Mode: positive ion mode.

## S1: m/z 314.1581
314.159 100 C15H24NO6+ precursor
152.105 6
145.103 1
127.037 1
122.067 4
121.063 51 C8H9O+
Composition C15H24NO6+; not identified further. RT = 23 s

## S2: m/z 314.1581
314.158 100 C15H24NO6+ precursor
152.106 5 C9H14NO+
144.099 2
135.062 5
127.039 3
124.042 2
122.069 4
121.064 76 C8H9O+
117.053 2
99.044 2
Composition C15H24NO6+; not identified further. RT = 24 s

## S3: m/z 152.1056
152.105 93 C9H14NO+ precursor
128.020 4
122.065 9
121.064 100 C8H9O+ (loss of CH5N)
95.049 2
Composition C9H14NO+; not identified further. RT = 31 s

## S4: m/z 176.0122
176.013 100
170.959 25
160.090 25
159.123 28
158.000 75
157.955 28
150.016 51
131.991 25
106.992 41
Unknown. RT = 57 s

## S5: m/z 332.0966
315.067 12
298.062 3
297.059 43 C13H13O8+ (loss of H2O + NH3)
279.047 6 C13H11O7+ (loss of 2 H2O + NH3)
269.067 3
215.019 3
193.038 2
171.064 2
165.039 4
149.061 4
147.024 6
123.044 8 C7H7O2+
106.038 6
105.032 100 C7H5O+
101.022 4
Ion C13H18NO9+, likely [M+NH4]+ of C13H14O9; structure open. RT = 68 s.
Chance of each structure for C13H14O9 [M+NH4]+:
2-benzoyloxy-3,4,5-trihydroxyhexanedioic acid, O=C(OC(C(=O)O)C(O)C(O)C(O)C(=O)O)c1ccccc1 50%
O=C(OC(C(O)C(=O)O)C(O)C(O)C(=O)O)c1ccccc1 (in silico) 4%
none of these 46%

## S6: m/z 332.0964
330.136 3
315.069 12 C13H15O9+ (loss of NH3)
299.067 2
298.061 7
297.060 50 C13H13O8+ (loss of H2O + NH3)
279.049 5 C13H11O7+ (loss of 2 H2O + NH3)
269.065 2
267.000 2
251.053 3
248.987 2
215.020 2
197.015 3
171.065 3
165.040 4
149.060 3
147.029 9 C5H7O5+
129.020 3
123.044 14 C7H7O2+
119.034 2
106.034 3
105.032 100 C7H5O+
101.023 5 C4H5O3+
98.973 3
95.049 2
Ion C13H18NO9+, likely [M+NH4]+ of C13H14O9; structure open. RT = 69 s.
Chance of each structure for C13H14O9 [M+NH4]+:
2-benzoyloxy-3,4,5-trihydroxyhexanedioic acid, O=C(OC(C(=O)O)C(O)C(O)C(O)C(=O)O)c1ccccc1 50%
O=C(OC(C(O)C(=O)O)C(O)C(O)C(=O)O)c1ccccc1 (in silico) 4%
none of these 46%

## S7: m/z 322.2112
322.211 100 C17H28N3O3+ precursor
320.188 2
307.237 1
305.186 6 C17H25N2O3+ (loss of NH3)
304.115 1
303.379 1
303.100 2
299.084 1
281.077 3
280.068 3
265.094 1
251.136 2 C13H19N2O3+ (loss of C4H9N)
251.110 2
244.082 1
235.114 2
234.112 21 C13H16NO3+ (loss of C4H12N2)
216.031 1
194.045 1
178.056 3
177.053 39
152.052 1
149.060 1
146.165 2 C7H20N3+
145.028 6 C9H5O2+
129.140 1
116.068 1
107.090 1
85.026 1
Ion C17H28N3O3+, likely [M+H]+ of C17H27N3O3; structure open. RT = 73 s.
Chance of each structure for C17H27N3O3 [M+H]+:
COc1cc(C=CC(=O)NCCCNCCCCN)ccc1O (in silico) 18%
COc1cc(C=CC(=O)NCCCCNCCCN)ccc1O 15%
none of these 67%

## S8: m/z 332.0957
315.075 4
297.058 30 C13H13O8+ (loss of H2O + NH3)
285.016 7
279.050 9 C13H11O7+ (loss of 2 H2O + NH3)
266.995 4
261.048 3
257.020 5
245.004 4
215.103 4
193.033 5 C6H9O7+
169.120 8
167.070 3
165.036 3
152.112 3
151.108 10
149.058 12 C9H9O2+
147.026 6
143.118 4
133.099 3
129.018 6 C5H5O4+
123.045 7 C7H7O2+
122.028 3
105.033 100 C7H5O+
101.021 5
95.049 4
93.070 6 C7H9+
91.049 4
79.053 3
Ion C13H18NO9+, likely [M+NH4]+ of C13H14O9; structure open. RT = 79 s.
Chance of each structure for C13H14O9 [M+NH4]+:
2-benzoyloxy-3,4,5-trihydroxyhexanedioic acid, O=C(OC(C(=O)O)C(O)C(O)C(O)C(=O)O)c1ccccc1 50%
O=C(OC(C(O)C(=O)O)C(O)C(O)C(=O)O)c1ccccc1 (in silico) 4%
none of these 46%

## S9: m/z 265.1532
265.154 78 C14H21N2O3+ precursor
248.128 3 C14H18NO3+ (loss of NH3)
178.056 9
177.053 100 C10H9O3+ feruloyl acylium
149.059 5 C9H9O2+ (piece *C=Cc1ccc(O)c(OC)c1)
145.028 21 C9H5O2+
117.033 4 C8H5O+
89.106 9 C4H13N2+ (piece *NCCCCN)
C14H20N2O3, seen as [M+H]+. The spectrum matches Feruloylputrescine, COc1cc(C=CC(=O)NCCCCN)ccc1O (MSI level 2). Regioisomers cannot be ruled out by MS2. (Cinnamic acids and derivatives). RT = 80 s

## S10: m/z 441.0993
441.098 100 C17H22NaO12+ precursor
439.203 2
439.156 1
430.686 1
410.080 1
398.120 2
397.111 16 C16H22NaO10+ (loss of CO2)
379.093 2
372.032 1
366.049 1
355.097 4 C14H20NaO9+ (loss of C3H2O3)
345.130 1
337.084 2
332.043 1
284.106 1
280.104 1
271.042 1
227.054 1
212.034 1
196.098 1
194.053 2
193.044 4
192.039 12
192.014 1
177.051 3 C8H10NaO3+
177.009 1
169.041 1
123.061 1
Ion C17H22NaO12+, likely [M+Na]+ of C17H22O12; structure open. RT = 83 s.
Chance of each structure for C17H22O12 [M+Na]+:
COc1cc(O)cc(OC)c1OC1OC(COC(=O)CC(=O)O)C(O)C(O)C1O (in silico) 13%
COc1cc(OC2OC(COC(=O)CC(=O)O)C(O)C(O)C2O)cc(OC)c1O (in silico) 11%
none of these 76%

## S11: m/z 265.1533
265.153 100 C14H21N2O3+ precursor
248.126 7 C14H18NO3+ (loss of NH3)
178.056 9
177.053 98 C10H9O3+ feruloyl acylium
149.058 5 C9H9O2+ (piece *C=Cc1ccc(O)c(OC)c1)
145.027 23 C9H5O2+
117.033 2 C8H5O+
89.106 5 C4H13N2+ (piece *NCCCCN)
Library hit: Feruloylputrescine; C14H20N2O3; [M+H]+; COc1cc(C=CC(=O)NCCCCN)ccc1O. Isomers are not excluded. RT = 91 s

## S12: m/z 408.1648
408.165 100 C20H26NO8+ precursor
406.200 3
389.175 2
379.085 4
365.117 5
335.096 3
293.087 4
255.045 2
247.112 6 C18H15O+
246.112 31 C14H16NO3+
233.025 2
229.108 11 C11H17O5+
228.101 58 C14H14NO2+
215.016 2
213.080 3
210.094 4
200.094 3
193.157 3 C13H21O+
186.055 8 C11H8NO2+
186.029 2
177.056 6 C10H9O3+
175.055 4
174.053 39
167.070 2
162.051 2
147.063 2
121.062 2
85.028 4 C4H5O2+
Ion C20H26NO8+, likely [M+H]+ of C20H25NO8; structure open. RT = 104 s

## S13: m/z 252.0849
252.088 64 C12H14NO5+ precursor
237.025 8
235.167 12
235.076 14
234.955 11
234.072 71
231.096 15
230.062 7
207.066 9 C11H11O4+ (loss of CH3NO)
203.000 7
193.072 9
192.066 83 C10H10NO3+ (loss of C2H4O2)
192.025 8
190.071 9
177.051 13
161.031 7
158.996 11
149.060 67 C9H9O2+
147.050 7
138.023 7
131.048 33 C9H7O+
131.027 8
122.100 9
107.047 59
106.066 10 C7H8N+
104.033 100 C3H6NO3+
93.066 12
86.023 26 C3H4NO2+
Ion C12H14NO5+, likely [M+H]+ of C12H13NO5; structure open. RT = 107 s.
Chance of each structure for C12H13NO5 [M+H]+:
O=C(O)CC(=O)NC(CC(=O)O)c1ccccc1 (in silico) 21%
none of these 79%

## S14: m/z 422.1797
422.180 100 C21H28NO8+ precursor
420.664 2
385.190 2
349.160 2
315.137 2
315.108 4 C14H19O8+
280.071 3
271.123 2
261.129 8
260.127 38 C15H18NO3+
247.038 2
243.119 15
242.115 88
227.093 6 C11H15O5+
224.104 3
212.069 13 C13H10NO2+
211.096 3
210.092 11 C14H12NO+
209.079 3
189.075 5
188.069 28 C11H10NO2+
178.048 4
177.055 2
176.070 2
158.058 5 C10H8NO+
147.044 3
132.051 2
Ion C21H28NO8+, likely [M+H]+ of C21H27NO8; structure open. RT = 109 s.
Chance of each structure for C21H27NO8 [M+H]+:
COc1c2c(nc3ccccc13)OC(C)(C)C(OC1OC(CO)C(O)C(O)C1O)C2 (in silico) 12%
none of these 88%

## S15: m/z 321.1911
321.189 80 C16H25N4O3+ precursor
304.125 4
301.057 6
300.098 6
287.044 5
284.097 4
278.070 13
276.997 7
274.069 4
259.142 5 C15H19N2O2+ (loss of CH6N2O)
255.159 5 C15H19N4+ (loss of CH6O3)
251.083 4
234.989 6
213.051 4
201.008 4
199.972 5
191.026 4
190.088 5
177.054 100 C10H9O3+
171.041 4
167.104 5
161.132 8 C12H17+
161.011 5
149.057 5
145.142 7
145.027 20
128.116 11
124.076 5 C7H10NO+
Ion C16H25N4O3+, likely [M+H]+ of C16H24N4O3; structure open. Likely class: Cinnamic acids and derivatives. RT = 113 s.
Chance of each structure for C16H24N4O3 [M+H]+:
COc1cc(C=CC(=O)NCCCCCNC(=N)N)ccc1O (in silico) 20%
CNCCCCN=C(N)NC(=O)C=Cc1ccc(O)c(OC)c1 4%
COc1cc(C=CC(=O)NCCCCN(C)C(=N)N)ccc1O (in silico) 3%
none of these 73%

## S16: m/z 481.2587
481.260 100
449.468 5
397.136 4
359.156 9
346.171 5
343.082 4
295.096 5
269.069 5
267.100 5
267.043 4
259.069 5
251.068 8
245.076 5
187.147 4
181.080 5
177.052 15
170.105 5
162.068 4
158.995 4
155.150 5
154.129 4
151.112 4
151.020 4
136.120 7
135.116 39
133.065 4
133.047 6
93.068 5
No confident match or formula. RT = 127 s

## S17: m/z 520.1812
520.180 5 C25H30NO11+ precursor
518.231 23
517.227 59
495.158 3
395.476 3
386.142 3
374.129 6
373.129 41 C20H21O7+
355.114 16
337.112 9 C13H21O10+
325.107 9 C19H17O5+
322.089 5
276.084 4
249.110 5 C14H17O4+
227.162 6 C13H23O3+
201.096 4
201.049 3
179.073 11
178.056 12
177.054 100 C10H9O3+
175.039 5 C10H7O3+
150.059 3
149.058 8 C9H9O2+
147.114 3
146.032 6
145.027 27 C9H5O2+
137.058 7 C8H9O2+
119.049 3
Ion C25H30NO11+, likely [M+H]+ of C25H29NO11; structure open. Likely class: Carboxylic acids and derivatives. RT = 130 s.
Chance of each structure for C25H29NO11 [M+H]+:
COc1cc(C(O)C(CO)Oc2ccc(C=CC(=O)NC(CCC(=O)O)C(=O)O)cc2OC)ccc1O (in silico) 21%
none of these 79%

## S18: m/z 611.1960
611.205 7
609.187 2
608.176 3
466.137 4
465.139 19 C22H25O11+
450.145 4
449.141 13 C22H25O10+
431.134 10 C22H23O9+
413.123 4 C22H21O8+
369.098 5 C20H17O7+
346.099 2
345.096 7 C18H17O7+
304.090 20
303.085 100 C16H15O6+
281.067 4
263.055 3
245.041 2
207.065 9 C11H11O4+
195.028 6 C9H7O5+
179.032 6 C9H7O4+
178.057 5
177.054 18 C10H9O3+
171.028 3
153.017 16 C7H5O4+
147.065 9 C6H11O4+
129.054 11 C6H9O3+
85.027 17 C4H5O2+
Neohesperidin, COc1ccc(C2CC(=O)c3c(O)cc(OC4OC(CO)C(O)C(O)C4OC4OC(C)C(O)C(O)C4O)cc3O2)cc1O or a close isomer (C28H34O15, [M+H]+). Likely class: Flavonoids. RT = 131 s.
Chance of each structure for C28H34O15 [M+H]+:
Hesperidin, COc1ccc(C2CC(=O)c3c(O)cc(OC4OC(COC5OC(C)C(O)C(O)C5O)C(O)C(O)C4O)cc3O2)cc1O 30%
Neohesperidin, COc1ccc(C2CC(=O)c3c(O)cc(OC4OC(CO)C(O)C(O)C4OC4OC(C)C(O)C(O)C4O)cc3O2)cc1O 15%
none of these 55%

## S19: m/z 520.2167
520.216 100 C26H34NO10+ precursor
517.140 3
498.495 2
484.201 2
369.116 3 C17H21O9+
352.112 2
351.102 4
237.107 4
227.169 4
223.056 2
220.105 2
219.099 17
209.154 3 C13H21O2+
208.065 6
207.063 64 C11H11O4+
191.139 3
181.049 2
179.074 3
177.050 2
176.039 3
175.038 22 C10H7O3+
163.038 2
152.106 16 C9H14NO+
147.044 5 C9H7O2+
145.056 1
137.059 1
121.063 7
119.047 4
Ion C26H34NO10+, likely [M+H]+ of C26H33NO10; structure open. Likely class: Cinnamic acids and derivatives. RT = 133 s.
Chance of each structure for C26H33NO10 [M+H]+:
CNCCc1ccc(OC2OC(COC(=O)C=Cc3cc(OC)c(O)c(OC)c3)C(O)C(O)C2O)cc1 (in silico) 21%
none of these 79%

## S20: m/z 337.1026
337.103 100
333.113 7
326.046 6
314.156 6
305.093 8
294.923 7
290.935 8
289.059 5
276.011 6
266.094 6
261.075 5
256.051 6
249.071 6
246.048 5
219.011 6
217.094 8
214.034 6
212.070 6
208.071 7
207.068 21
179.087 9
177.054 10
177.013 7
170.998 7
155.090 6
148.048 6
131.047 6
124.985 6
Not annotated. RT = 134 s

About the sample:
Source: Citrus sinensis
Mass spectrometer: maXis 4G
Preparation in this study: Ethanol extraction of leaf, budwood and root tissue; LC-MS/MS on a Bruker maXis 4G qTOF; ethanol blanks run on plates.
Sample metadata: material: Roots; extract: ethanol; strain: Temple scion; genotype: rootstock Cleopatra Mandarin; setting: orchard grove; disease rating: 3
Project: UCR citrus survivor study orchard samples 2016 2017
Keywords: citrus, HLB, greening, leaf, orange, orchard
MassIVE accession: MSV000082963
